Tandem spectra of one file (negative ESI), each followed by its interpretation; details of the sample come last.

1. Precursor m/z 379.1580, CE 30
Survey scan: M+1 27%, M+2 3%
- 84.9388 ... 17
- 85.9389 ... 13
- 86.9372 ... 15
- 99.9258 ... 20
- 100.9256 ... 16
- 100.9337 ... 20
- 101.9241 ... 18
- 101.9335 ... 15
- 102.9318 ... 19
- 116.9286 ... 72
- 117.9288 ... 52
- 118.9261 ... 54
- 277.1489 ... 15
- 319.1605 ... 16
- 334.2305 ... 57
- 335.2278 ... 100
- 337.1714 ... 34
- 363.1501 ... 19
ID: No confident match or formula. RT 7.0 min.

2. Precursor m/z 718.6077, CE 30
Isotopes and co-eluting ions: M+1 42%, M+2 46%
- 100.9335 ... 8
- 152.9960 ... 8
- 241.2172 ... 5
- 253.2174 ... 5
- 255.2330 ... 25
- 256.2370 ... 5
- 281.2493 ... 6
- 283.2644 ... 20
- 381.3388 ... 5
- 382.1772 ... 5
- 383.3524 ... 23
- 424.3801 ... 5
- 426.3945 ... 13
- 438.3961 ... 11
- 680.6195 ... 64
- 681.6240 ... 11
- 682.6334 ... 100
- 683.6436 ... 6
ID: No confident match or formula. RT 7.0 min.

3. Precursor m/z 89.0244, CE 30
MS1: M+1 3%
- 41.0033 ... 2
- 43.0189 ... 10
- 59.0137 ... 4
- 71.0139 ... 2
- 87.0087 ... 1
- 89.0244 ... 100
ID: Ion formula C3H5O3-; adduct and structure open. Possibly formed in the source. RT 7.0 min.
Fragment ions: 41.0033 = C2HO- (CH4O2 lost); 43.0189 = C2H3O- (CH2O2 lost); 59.0137 = C2H3O2- (CH2O lost); 71.0139 = C3H3O2- (H2O lost); 89.0244 = C3H5O3- precursor

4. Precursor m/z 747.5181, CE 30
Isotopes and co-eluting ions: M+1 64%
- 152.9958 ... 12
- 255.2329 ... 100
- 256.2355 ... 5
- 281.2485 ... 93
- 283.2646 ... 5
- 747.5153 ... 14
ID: phosphatidylglycerol (or its isomer BMP); PG 16:0_18:1; C40H77O10P; [M-H]-. RT 7.0 min.
Fragment ions: 152.9958 = C3H6O5P-; 255.2329 = C16H31O2-; 281.2485 = C18H33O2-; 283.2646 = C18H35O2-; 747.5153 = C40H76O10P- precursor

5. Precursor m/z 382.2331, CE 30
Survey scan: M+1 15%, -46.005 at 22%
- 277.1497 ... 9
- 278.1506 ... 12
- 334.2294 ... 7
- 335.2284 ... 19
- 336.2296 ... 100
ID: No confident match or formula. RT 7.0 min.

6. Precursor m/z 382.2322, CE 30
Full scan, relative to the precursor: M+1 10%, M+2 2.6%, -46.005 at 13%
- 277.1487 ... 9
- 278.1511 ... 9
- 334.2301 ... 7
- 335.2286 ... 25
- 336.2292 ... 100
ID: No annotation. RT 7.0 min.

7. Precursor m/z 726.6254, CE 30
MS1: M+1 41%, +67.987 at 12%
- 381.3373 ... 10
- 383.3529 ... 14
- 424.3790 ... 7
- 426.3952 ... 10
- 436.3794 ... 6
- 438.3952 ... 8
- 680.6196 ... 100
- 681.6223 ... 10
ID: Ion formula C43H84NO7-; adduct and structure open. Class: Sphingolipids. RT 7.0 min.
Fragment ions: 381.3373 = C24H45O3-; 383.3529 = C24H47O3-; 424.3790 = C26H50NO3-; 426.3952 = C26H52NO3-; 436.3794 = C27H50NO3-; 438.3952 = C27H52NO3-; 680.6196 = C42H82NO5- (CH2O2 lost)

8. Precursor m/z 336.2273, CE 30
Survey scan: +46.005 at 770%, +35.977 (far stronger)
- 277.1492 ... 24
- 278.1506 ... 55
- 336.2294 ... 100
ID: No confident match or formula. RT 7.0 min.

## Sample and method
Sample origin: Lacticaseibacillus casei
MS platform: Thermo Orbitrap Exploris 120
Sample metadata: material: bacterial cells; medium: MRS; dose: 1.5 mM; genotype: wild type; method: negative ion mode, reversed phase; treatment: hydrogen peroxide oxidative stress; time: 2 hours
Study: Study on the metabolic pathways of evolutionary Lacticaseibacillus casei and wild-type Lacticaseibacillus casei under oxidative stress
